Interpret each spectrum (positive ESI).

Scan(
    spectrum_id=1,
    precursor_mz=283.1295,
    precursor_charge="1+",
    ions=[(55.055, 8, "C4H7+"), (69.070, 7, "C5H9+"), (70.066, 10, "C4H8N+"), (72.081, 9, "C4H10N+"), (81.070, 7, "C6H9+"), (83.061, 9, "C4H7N2+"), (84.081, 18, "C5H10N+"), (86.097, 7, "C5H12N+"), (91.888, 8), (95.086, 9, "C7H11+"), (97.101, 6, "C7H13+"), (110.072, 8), (114.055, 37, "C5H8NO2+"), (114.067, 8), (120.081, 10, "C8H10N+"), (123.092, 6, "C7H11N2+"), (140.071, 9, "C7H10NO2+"), (142.050, 100, "C6H8NO3+"), (160.076, 15, "C10H10NO+"), (164.072, 10, "C9H10NO2+"), (166.087, 8, "C9H12NO2+"), (170.046, 14, "C7H8NO4+"), (183.114, 17, "C9H15N2O2+"), (192.067, 7, "C10H10NO3+ (loss of C3H9NO2)"), (238.072, 60, "C11H12NO5+ (loss of C2H7N)"), (239.075, 8), (265.119, 8, "C13H17N2O4+ (loss of H2O)"), (283.130, 17, "C13H19N2O5+ precursor")]
)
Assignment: Ion formula C13H19N2O5+; adduct and structure open. Retention time: 61 s.

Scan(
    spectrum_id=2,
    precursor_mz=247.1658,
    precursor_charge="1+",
    ions=[(56.050, 9, "C3H6N+"), (69.070, 5, "C5H9+"), (70.066, 5, "C4H8N+"), (72.081, 6, "C4H10N+"), (74.060, 5, "C3H8NO+"), (86.097, 100, "C5H12N+"), (87.100, 6), (104.053, 18), (116.071, 34, "C5H10NO2+"), (124.087, 13), (134.082, 52, "C5H12NO3+"), (156.102, 7, "C8H14NO2+ (loss of C3H9NO2)"), (230.104, 14), (247.166, 4, "C11H23N2O4+ precursor")]
)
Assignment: C11H23N2O4+; most likely C11H22N2O4 as [M+H]+. No structure assigned. Likely class: Carboxylic acids and derivatives. Retention time: 53 s.

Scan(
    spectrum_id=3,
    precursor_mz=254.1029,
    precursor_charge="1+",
    ions=[(55.055, 14, "C4H7+"), (70.066, 5, "C4H8N+"), (83.050, 7, "C5H7O+"), (84.081, 13, "C5H10N+"), (101.060, 26, "C5H9O2+"), (112.040, 9, "C5H6NO2+"), (120.081, 7, "C8H10N+"), (122.024, 6, "C6H4NO2+"), (123.045, 6, "C7H7O2+"), (126.056, 6, "C6H8NO2+"), (128.071, 5, "C6H10NO2+"), (134.097, 9, "C9H12N+"), (136.077, 8, "C8H10NO+"), (140.035, 73, "C6H6NO3+"), (141.038, 7), (154.050, 100, "C7H8NO3+"), (155.054, 9), (160.076, 27, "C10H10NO+ (loss of C2H6O4)"), (192.103, 8, "C11H14NO2+ (loss of CH2O3)"), (195.067, 7, "C10H11O4+ (loss of C2H5NO)"), (195.114, 8), (208.098, 6, "C11H14NO3+ (loss of CH2O2)"), (209.129, 8), (224.104, 5), (227.176, 7), (235.145, 10), (237.124, 6), (254.103, 21, "C12H16NO5+ precursor")]
)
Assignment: C12H16NO5+; most likely C12H15NO5 as [M+H]+. No structure assigned. Retention time: 66 s.

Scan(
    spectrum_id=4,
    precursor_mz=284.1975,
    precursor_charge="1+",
    ions=[(70.066, 5, "C4H8N+"), (81.045, 22, "C4H5N2+"), (85.065, 6, "C5H9O+"), (86.097, 5, "C5H12N+"), (95.061, 6, "C5H7N2+"), (107.061, 20, "C6H7N2+"), (116.071, 4, "C5H10NO2+"), (124.087, 38, "C6H10N3+"), (125.071, 33, "C6H9N2O+"), (140.035, 16, "C6H6NO3+"), (142.098, 37, "C6H12N3O+"), (154.050, 18, "C7H8NO3+"), (188.072, 11), (194.082, 9), (240.087, 7), (248.176, 22, "C14H22N3O+ (loss of 2 H2O)"), (249.087, 10), (266.187, 100, "C14H24N3O2+ (loss of H2O)"), (267.190, 18), (284.197, 64, "C14H26N3O3+ precursor")]
)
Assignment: C14H26N3O3+; most likely C14H25N3O3 as [M+H]+. No structure assigned. Retention time: 48 s.
Chance of each structure for C14H25N3O3 [M+H]+: CCCCCC(O)CC(=O)NC(CO)Cc1cnc[nH]1 (in silico) (0.06); O=C(CCCCCCCO)NC(CO)Cc1cnc[nH]1 (in silico) (0.03); CCC(O)CCCCC(=O)NC(CO)Cc1cnc[nH]1 (in silico) (0.03); none of these (0.88)

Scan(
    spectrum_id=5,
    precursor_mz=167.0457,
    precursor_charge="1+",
    ions=[(84.960, 25), (120.081, 23), (122.024, 7, "C6H4NO2+ (loss of CH3NO)"), (140.035, 100, "C6H6NO3+ (loss of HCN)"), (141.038, 7), (167.046, 95, "C7H7N2O3+ precursor")]
)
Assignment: C7H7N2O3+; most likely C7H6N2O3 as [M+H]+. No structure assigned. Likely class: Pyridines and derivatives. Retention time: 46 s.
Chance of each structure for C7H6N2O3 [M+H]+: 6-carbamoylpyridine-2-carboxylic acid, NC(=O)c1cccc(C(=O)O)n1 (0.12); 2-carbamoylpyridine-4-carboxylic acid, NC(=O)c1cc(C(=O)O)ccn1 (0.08); none of these (0.80)

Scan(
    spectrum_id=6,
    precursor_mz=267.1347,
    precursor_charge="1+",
    ions=[(56.050, 8, "C3H6N+"), (74.060, 100, "C3H8NO+"), (75.064, 4), (84.081, 5, "C5H10N+"), (113.964, 7), (114.092, 30), (120.081, 43, "C8H10N+"), (122.072, 18), (123.075, 6), (124.087, 5), (125.071, 4), (166.087, 58, "C9H12NO2+"), (167.082, 6), (167.090, 5), (176.108, 4, "C11H14NO+ (loss of C2H5NO3)"), (204.103, 7), (209.129, 18), (221.129, 7, "C12H17N2O2+ (loss of CH2O2)"), (226.156, 5), (227.067, 6), (249.124, 9, "C13H17N2O3+ (loss of H2O)"), (255.062, 7), (267.134, 35, "C13H19N2O4+ precursor")]
)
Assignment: C13H18N2O4, [M+H]+: H-Thr-Phe-OH or an isomer (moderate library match). CC(O)C(N)C(=O)NC(Cc1ccccc1)C(=O)O. Belongs to Carboxylic acids and derivatives. Retention time: 68 s.

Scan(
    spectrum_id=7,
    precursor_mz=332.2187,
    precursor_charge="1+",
    ions=[(70.066, 5, "C4H8N+"), (72.081, 77, "C4H10N+"), (84.081, 20, "C5H10N+"), (86.097, 100, "C5H12N+"), (87.100, 5), (120.066, 5, "C4H10NO3+"), (129.103, 7, "C6H13N2O+"), (130.087, 4, "C6H12NO2+"), (132.103, 5, "C6H14NO2+"), (157.061, 7, "C6H9N2O3+"), (175.072, 4, "C6H11N2O4+"), (185.166, 79, "C10H21N2O+"), (186.125, 6, "C8H16N3O2+"), (186.169, 9), (213.161, 23, "C11H21N2O2+"), (214.164, 4), (215.139, 10, "C10H19N2O3+"), (233.151, 6, "C10H21N2O4+ (loss of C5H9NO)"), (314.208, 7, "C15H28N3O4+ (loss of H2O)")]
)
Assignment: C15H30N3O5+; most likely C15H29N3O5 as [M+H]+. No structure assigned. Retention time: 47 s.
Chance of each structure for C15H29N3O5 [M+H]+: Leu-Val-Thr, CC(C)CC(N)C(=O)NC(C(=O)NC(C(=O)O)C(C)O)C(C)C (0.09); Ile-Val-Thr, CCC(C)C(N)C(=O)NC(C(=O)NC(C(=O)O)C(C)O)C(C)C (0.03); none of these (0.88)

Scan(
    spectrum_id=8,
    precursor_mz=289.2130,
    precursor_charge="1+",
    ions=[(57.070, 7, "C4H9+"), (70.066, 4, "C4H8N+"), (72.081, 7, "C4H10N+"), (74.060, 3, "C3H8NO+"), (81.034, 16, "C5H5O+"), (84.081, 34, "C5H10N+"), (85.065, 4, "C5H9O+"), (85.084, 2), (86.097, 7, "C5H12N+"), (111.008, 4, "C5H3O3+"), (124.113, 15, "C8H14N+"), (130.087, 27, "C6H12NO2+"), (131.082, 2, "C5H11N2O2+"), (132.102, 4, "C6H14NO2+"), (142.123, 11, "C8H16NO+"), (169.134, 8, "C9H17N2O+"), (170.118, 3, "C9H16NO2+"), (187.145, 17, "C9H19N2O2+"), (189.124, 3, "C8H17N2O3+"), (198.114, 3), (205.155, 22, "C9H21N2O3+ (loss of C5H8O)"), (243.066, 3), (253.191, 5, "C14H25N2O2+ (loss of 2 H2O)"), (261.055, 6), (271.109, 4), (271.202, 11, "C14H27N2O3+ (loss of H2O)"), (273.076, 4), (289.213, 100, "C14H29N2O4+ precursor")]
)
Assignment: C14H29N2O4+; most likely C14H28N2O4 as [M+H]+. No structure assigned. Retention time: 69 s.

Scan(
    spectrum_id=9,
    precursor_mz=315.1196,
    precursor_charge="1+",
    ions=[(70.066, 5, "C4H8N+"), (162.079, 6), (173.071, 4, "C10H9N2O+"), (175.087, 5, "C10H11N2O+"), (191.082, 7, "C10H11N2O2+"), (193.098, 4, "C10H13N2O2+"), (211.072, 4, "C9H11N2O4+"), (215.140, 4, "C10H19N2O3+ (loss of C3O4)"), (219.077, 12, "C11H11N2O3+ (loss of C2H8O4)"), (237.088, 4, "C11H13N2O4+ (loss of C2H6O3)"), (239.103, 11, "C11H15N2O4+ (loss of C2H4O3)"), (265.083, 100, "C12H13N2O5+ (loss of CH6O2)"), (266.086, 16), (269.114, 5, "C12H17N2O5+ (loss of CH2O2)"), (285.109, 10, "C12H17N2O6+ (loss of CH2O)"), (315.119, 15, "C13H19N2O7+ precursor")]
)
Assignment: C13H19N2O7+; most likely C13H18N2O7 as [M+H]+. No structure assigned. Likely class: Carboxylic acids and derivatives. Retention time: 71 s.
Chance of each structure for C13H18N2O7 [M+H]+: COC1=C(NC(CO)C(=O)O)C=C(CO)CC1=NCC(=O)O (in silico) (0.11); none of these (0.89)

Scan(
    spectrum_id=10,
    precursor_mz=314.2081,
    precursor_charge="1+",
    ions=[(56.050, 3, "C3H6N+"), (70.066, 28, "C4H8N+"), (71.086, 3, "C5H11+"), (72.081, 24, "C4H10N+"), (84.081, 10, "C5H10N+"), (86.097, 10, "C5H12N+"), (91.888, 4), (95.061, 8, "C5H7N2+"), (104.053, 6), (110.072, 39, "C5H8N3+"), (112.087, 6, "C5H10N3+"), (116.071, 44, "C5H10NO2+"), (129.103, 6, "C6H13N2O+"), (136.076, 4, "C8H10NO+"), (156.077, 17, "C6H10N3O2+"), (157.098, 8, "C7H13N2O2+"), (171.150, 18, "C9H19N2O+"), (173.129, 7, "C8H17N2O2+"), (185.093, 6, "C8H13N2O3+"), (199.145, 7, "C10H19N2O2+"), (201.124, 3, "C9H17N2O3+"), (204.774, 3), (229.155, 8, "C11H21N2O3+ (loss of C4H7NO)"), (240.102, 4), (253.190, 4), (268.203, 24, "C14H26N3O2+ (loss of CH2O2)"), (269.187, 5, "C14H25N2O3+ (loss of CH3NO)"), (314.208, 100, "C15H28N3O4+ precursor")]
)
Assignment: C15H28N3O4+; most likely C15H27N3O4 as [M+H]+. No structure assigned. Retention time: 66 s.
Chance of each structure for C15H27N3O4 [M+H]+: Val-Val-Pro, CC(C)C(N)C(=O)NC(C(=O)N1CCCC1C(=O)O)C(C)C (0.16); none of these (0.84)

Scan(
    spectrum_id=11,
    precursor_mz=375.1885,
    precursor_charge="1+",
    ions=[(70.066, 14, "C4H8N+"), (72.081, 10, "C4H10N+"), (84.045, 37, "C4H6NO+"), (84.081, 13, "C5H10N+"), (86.097, 100, "C5H12N+"), (87.056, 23, "C3H7N2O+"), (98.024, 9, "C4H4NO2+"), (102.055, 55, "C4H8NO2+"), (116.071, 10, "C5H10NO2+"), (129.066, 9, "C5H9N2O2+"), (132.102, 59, "C6H14NO2+"), (157.061, 19, "C6H9N2O3+"), (169.062, 9, "C7H9N2O3+"), (171.077, 15, "C7H11N2O3+"), (181.061, 29, "C8H9N2O3+"), (185.056, 17, "C7H9N2O4+"), (187.145, 10, "C9H19N2O2+"), (197.129, 12, "C10H17N2O2+"), (199.072, 36, "C8H11N2O4+"), (201.125, 8, "C9H17N2O3+"), (216.098, 49, "C8H14N3O4+"), (226.083, 43, "C9H12N3O4+"), (227.067, 8, "C9H11N2O5+"), (243.134, 12, "C11H19N2O4+"), (244.093, 37, "C9H14N3O5+"), (247.129, 11, "C10H19N2O5+"), (281.114, 9, "C13H17N2O5+ (loss of C2H10N2O2)"), (375.190, 22, "C15H27N4O7+ precursor")]
)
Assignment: C15H27N4O7+; most likely C15H26N4O7 as [M+H]+. No structure assigned. Retention time: 56 s.
Chance of each structure for C15H26N4O7 [M+H]+: Asn-Glu-Ile, CCC(C)C(NC(=O)C(CCC(=O)O)NC(=O)C(N)CC(N)=O)C(=O)O (0.09); Asn-Glu-Leu, CC(C)CC(NC(=O)C(CCC(=O)O)NC(=O)C(N)CC(N)=O)C(=O)O (0.06); none of these (0.85)

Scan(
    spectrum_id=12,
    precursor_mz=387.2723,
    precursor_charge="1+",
    ions=[(60.056, 12), (70.066, 74, "C4H8N+"), (72.081, 38, "C4H10N+"), (83.061, 9, "C4H7N2+"), (84.045, 14, "C4H6NO+"), (84.081, 29, "C5H10N+"), (86.097, 73, "C5H12N+"), (89.060, 10), (112.087, 20, "C5H10N3+"), (129.066, 12, "C5H9N2O2+"), (129.103, 21, "C6H13N2O+"), (130.087, 8, "C6H12NO2+"), (157.109, 10, "C6H13N4O+"), (169.134, 11, "C9H17N2O+"), (185.166, 13, "C10H21N2O+"), (188.165, 7, "C10H22NO2+"), (201.123, 9), (203.104, 11), (211.156, 15, "C10H19N4O+"), (213.160, 9, "C11H21N2O2+"), (225.171, 8, "C11H21N4O+"), (231.171, 7, "C11H23N2O3+"), (240.099, 12), (240.123, 8, "C12H18NO4+"), (274.189, 9, "C11H24N5O3+"), (275.135, 12), (288.204, 11, "C12H26N5O3+ (loss of C5H9NO)"), (387.272, 100, "C17H35N6O4+ precursor")]
)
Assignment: C17H35N6O4+; most likely C17H34N6O4 as [M+H]+. No structure assigned. Likely class: Polypeptides. Retention time: 52 s.

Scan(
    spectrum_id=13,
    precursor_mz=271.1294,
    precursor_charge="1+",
    ions=[(70.066, 10, "C4H8N+"), (72.081, 6, "C4H10N+"), (84.081, 5, "C5H10N+"), (86.097, 7, "C5H12N+"), (116.071, 38, "C5H10NO2+"), (127.040, 8, "C6H7O3+"), (128.108, 6, "C7H14NO+"), (129.103, 20, "C6H13N2O+"), (140.035, 4, "C6H6NO3+"), (151.087, 5, "C8H11N2O+"), (153.066, 4, "C7H9N2O2+"), (171.077, 9, "C7H11N2O3+"), (175.087, 23, "C10H11N2O+ (loss of C2H8O4)"), (182.106, 5), (195.114, 8, "C10H15N2O2+ (loss of C2H4O3)"), (211.145, 6), (220.085, 4), (221.093, 100, "C11H13N2O3+ (loss of CH6O2)"), (222.096, 14), (241.119, 26, "C11H17N2O4+ (loss of CH2O)"), (271.129, 46, "C12H19N2O5+ precursor")]
)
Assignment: C12H19N2O5+; most likely C12H18N2O5 as [M+H]+. No structure assigned. Retention time: 44 s.

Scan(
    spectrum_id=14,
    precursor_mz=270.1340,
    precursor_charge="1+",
    ions=[(56.050, 4, "C3H6N+"), (58.066, 7, "C3H8N+"), (60.045, 4, "C2H6NO+"), (70.066, 10, "C4H8N+"), (72.081, 12, "C4H10N+"), (74.061, 26, "C3H8NO+"), (84.081, 14, "C5H10N+"), (86.097, 4, "C5H12N+"), (102.092, 43, "C5H12NO+"), (110.072, 5), (116.071, 18, "C5H10NO2+"), (129.103, 7), (135.081, 4, "C9H11O+"), (140.071, 6, "C7H10NO2+"), (154.087, 5, "C8H12NO2+"), (163.076, 14, "C10H11O2+"), (164.080, 4), (165.055, 6, "C9H9O3+"), (179.071, 3, "C10H11O3+ (loss of C3H9NO2)"), (181.050, 4, "C9H9O4+ (loss of C4H11NO)"), (183.066, 4, "C9H11O4+ (loss of C4H9NO)"), (193.051, 3, "C10H9O4+ (loss of C3H11NO)"), (224.128, 3, "C12H18NO3+ (loss of CH2O2)"), (225.077, 6, "C11H13O5+ (loss of C2H7N)"), (235.060, 3), (252.123, 11, "C13H18NO4+ (loss of H2O)"), (253.071, 5), (270.134, 100, "C13H20NO5+ precursor")]
)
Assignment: Ion formula C13H20NO5+; adduct and structure open. Retention time: 59 s.

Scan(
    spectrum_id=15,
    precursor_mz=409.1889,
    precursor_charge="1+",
    ions=[(86.097, 6, "C5H12N+"), (120.081, 4, "C8H10N+"), (136.076, 6, "C8H10NO+"), (146.061, 16, "C9H8NO+"), (188.071, 100, "C11H10NO2+"), (189.075, 14), (205.098, 33, "C11H13N2O2+")]
)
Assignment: Ion formula C22H25N4O4+; adduct and structure open. Likely class: Indoles and derivatives. Retention time: 63 s.
Chance of each structure for C11H12N2O2 [2M+H]+: Tryptophan, NC(Cc1c[nH]c2ccccc12)C(=O)O (0.30); none of these (0.70)

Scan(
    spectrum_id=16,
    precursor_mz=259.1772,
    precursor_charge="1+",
    ions=[(57.070, 3, "C4H9+ (*CCCC)"), (60.056, 5), (70.066, 19, "C4H8N+"), (72.081, 6, "C4H10N+"), (84.045, 3), (84.081, 5), (85.065, 3, "C5H9O+ (*C(=O)CCCC)"), (86.097, 8, "C5H12N+"), (101.071, 3), (102.092, 3, "C5H12NO+ (*NC(=O)CCCC)"), (112.087, 8, "C5H10N3+"), (113.071, 6, "C5H9N2O+"), (114.103, 3, "C5H12N3+"), (115.087, 15, "C5H11N2O+"), (116.071, 17, "C5H10NO2+"), (130.098, 3, "C5H12N3O+"), (132.103, 4), (158.093, 34, "C6H12N3O2+ (*C(CCCNC(=N)N)C(=O)O)"), (159.096, 3), (175.120, 26, "C6H15N4O2+ (*NC(CCCNC(=N)N)C(=O)O)"), (183.114, 4), (197.129, 2), (199.145, 9, "C10H19N2O2+ (loss of CH4N2O)"), (200.129, 21, "C10H18NO3+ (*CCCC(NC(=O)CCCC)C(=O)O)"), (242.150, 20, "C11H20N3O3+ (loss of NH3)"), (243.135, 3), (243.153, 4), (259.177, 100, "C11H23N4O3+ precursor")]
)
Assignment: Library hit: Arg-C5:0; C11H22N4O3; [M+H]+; CCCCC(=O)NC(CCCNC(=N)N)C(=O)O. Retention time: 51 s.

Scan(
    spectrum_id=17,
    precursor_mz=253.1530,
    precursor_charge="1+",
    ions=[(60.045, 53, "C2H6NO+"), (84.081, 5, "C5H10N+"), (120.081, 65, "C8H10N+"), (121.085, 6), (140.035, 4), (140.069, 18, "C5H11NNaO2+"), (148.113, 11, "C10H14N+"), (154.084, 15, "C6H13NNaO2+ (loss of C5H9NO)"), (162.092, 4, "C10H12NO+ (loss of CH10NNaO2)"), (166.087, 89, "C9H12NO2+ (loss of C2H10NNaO)"), (167.090, 10), (175.124, 7, "C11H15N2+ (loss of H7NaO3)"), (207.114, 20), (235.108, 5), (237.123, 5), (253.153, 100, "C11H22N2NaO3+ precursor")]
)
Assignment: C11H22N2NaO3+; most likely C11H22N2O3 as [M+Na]+. No structure assigned. Likely class: Carboxylic acids and derivatives. Retention time: 51 s.
Chance of each structure for C11H22N2O3 [M+Na]+: ValylIsoleucine, CCC(C)C(NC(=O)C(N)C(C)C)C(=O)O (0.05); Valylleucine, CC(C)CC(NC(=O)C(N)C(C)C)C(=O)O (0.04); H-Ile-Val-OH, CCC(C)C(N)C(=O)NC(C(=O)O)C(C)C (0.03); Leucylvaline, CC(C)CC(N)C(=O)NC(C(=O)O)C(C)C (0.03); none of these (0.85)

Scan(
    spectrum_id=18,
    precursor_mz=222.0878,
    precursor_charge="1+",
    ions=[(134.061, 100, "C8H8NO+ (loss of C2H4N2O2)"), (135.064, 10), (146.064, 9), (165.055, 31, "C9H9O3+ (loss of CH3N3)"), (204.077, 40, "C10H10N3O2+ (loss of H2O)"), (205.081, 5), (222.088, 81, "C10H12N3O3+ precursor")]
)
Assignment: Ion formula C10H12N3O3+; adduct and structure open. Retention time: 47 s.
Chance of each structure for C10H11N3O3 [M+H]+: phorbatopsin B, NC1=NC(=O)C(C(O)c2ccc(O)cc2)N1 (0.17); CN1C(=Cc2ccc(CO)o2)C(=O)N=C1N (in silico) (0.03); none of these (0.80)

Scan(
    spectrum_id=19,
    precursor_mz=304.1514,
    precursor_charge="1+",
    ions=[(56.050, 4, "C3H6N+"), (70.066, 7, "C4H8N+"), (72.081, 6, "C4H10N+"), (84.081, 13, "C5H10N+"), (85.065, 5, "C5H9O+"), (86.097, 100, "C5H12N+"), (87.100, 7), (88.039, 9, "C3H6NO2+"), (101.071, 23, "C4H9N2O+"), (127.051, 96, "C5H7N2O2+"), (128.054, 6), (130.087, 6, "C6H12NO2+"), (132.102, 73, "C6H14NO2+"), (133.106, 5), (145.061, 24, "C5H9N2O3+"), (173.056, 27, "C6H9N2O4+"), (183.113, 7, "C9H15N2O2+"), (201.124, 6, "C9H17N2O3+"), (222.077, 7, "C11H12NO4+ (loss of CH10N2O2)"), (240.087, 4, "C11H14NO5+ (loss of CH8N2O)"), (240.134, 6, "C11H18N3O3+ (loss of CH2O2 + H2O)"), (247.129, 6, "C10H19N2O5+ (loss of C2H3NO)"), (264.896, 5)]
)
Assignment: C12H22N3O6+; most likely C12H21N3O6 as [M+H]+. No structure assigned. Retention time: 43 s.
Chance of each structure for C12H21N3O6 [M+H]+: Gly-Asp-Leu, CC(C)CC(NC(=O)C(CC(=O)O)NC(=O)CN)C(=O)O (0.11); Gly-Asp-Ile, CCC(C)C(NC(=O)C(CC(=O)O)NC(=O)CN)C(=O)O (0.11); none of these (0.78)

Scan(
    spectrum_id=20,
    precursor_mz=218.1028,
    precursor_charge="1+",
    ions=[(60.045, 11, "C2H6NO+"), (71.050, 11, "C4H7O+"), (72.081, 12, "C4H10N+"), (84.045, 38, "C4H6NO+"), (86.097, 4, "C5H12N+"), (90.055, 4, "C3H8NO2+"), (102.055, 24, "C4H8NO2+"), (114.038, 9), (127.040, 11, "C6H7O3+ (loss of C3H9NO2)"), (130.050, 100, "C5H8NO3+ (loss of C4H8O2)"), (131.054, 7), (132.103, 19, "C6H14NO2+ (loss of C3H2O3)"), (148.061, 53, "C5H10NO4+ (loss of C4H6O)"), (154.942, 6), (156.090, 8), (159.113, 6), (172.133, 7), (172.953, 6), (173.129, 6), (189.070, 11)]
)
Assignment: C9H16NO5+; most likely C9H15NO5 as [M+H]+. No structure assigned. Likely class: Carboxylic acids and derivatives. Retention time: 44 s.
Chance of each structure for C9H15NO5 [M+H]+: 2-(butanoylamino)pentanedioic acid, CCCC(=O)NC(CCC(=O)O)C(=O)O (0.41); none of these (0.59)

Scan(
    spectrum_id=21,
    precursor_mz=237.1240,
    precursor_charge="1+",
    ions=[(84.045, 14), (114.055, 32), (120.081, 85, "C8H10N+"), (121.085, 7), (142.050, 54), (164.071, 11), (166.087, 100, "C9H12NO2+ (loss of C3H5NO)"), (167.090, 10), (191.119, 6, "C11H15N2O+ (loss of CH2O2)"), (192.066, 21), (237.124, 8, "C12H17N2O3+ precursor")]
)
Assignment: Level 3: C12H16N2O3 | [M+H]+ | Ala-phe or isomer | CC(N)C(=O)NC(Cc1ccccc1)C(=O)O. Belongs to Organic acids and derivatives / Carboxylic acids and derivatives. Retention time: 61 s.

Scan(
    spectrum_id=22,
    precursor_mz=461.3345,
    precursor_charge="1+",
    ions=[(72.081, 89, "C4H10N+"), (73.085, 4), (86.097, 78, "C5H12N+"), (87.100, 4), (132.102, 7, "C6H14NO2+"), (185.165, 11, "C10H21N2O+"), (231.171, 100, "C11H23N2O3+"), (232.174, 14)]
)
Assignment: Ion formula C22H45N4O6+; adduct and structure open. Likely class: Carboxylic acids and derivatives. Retention time: 54 s.

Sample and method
Organism or sample type: Homo sapiens
Instrument: Q Exactive
Material: feces
Method: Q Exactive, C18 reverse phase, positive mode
Material form: aqueous
Treatment: omnivore diet
Extract: methanol-water (1:1)
Study: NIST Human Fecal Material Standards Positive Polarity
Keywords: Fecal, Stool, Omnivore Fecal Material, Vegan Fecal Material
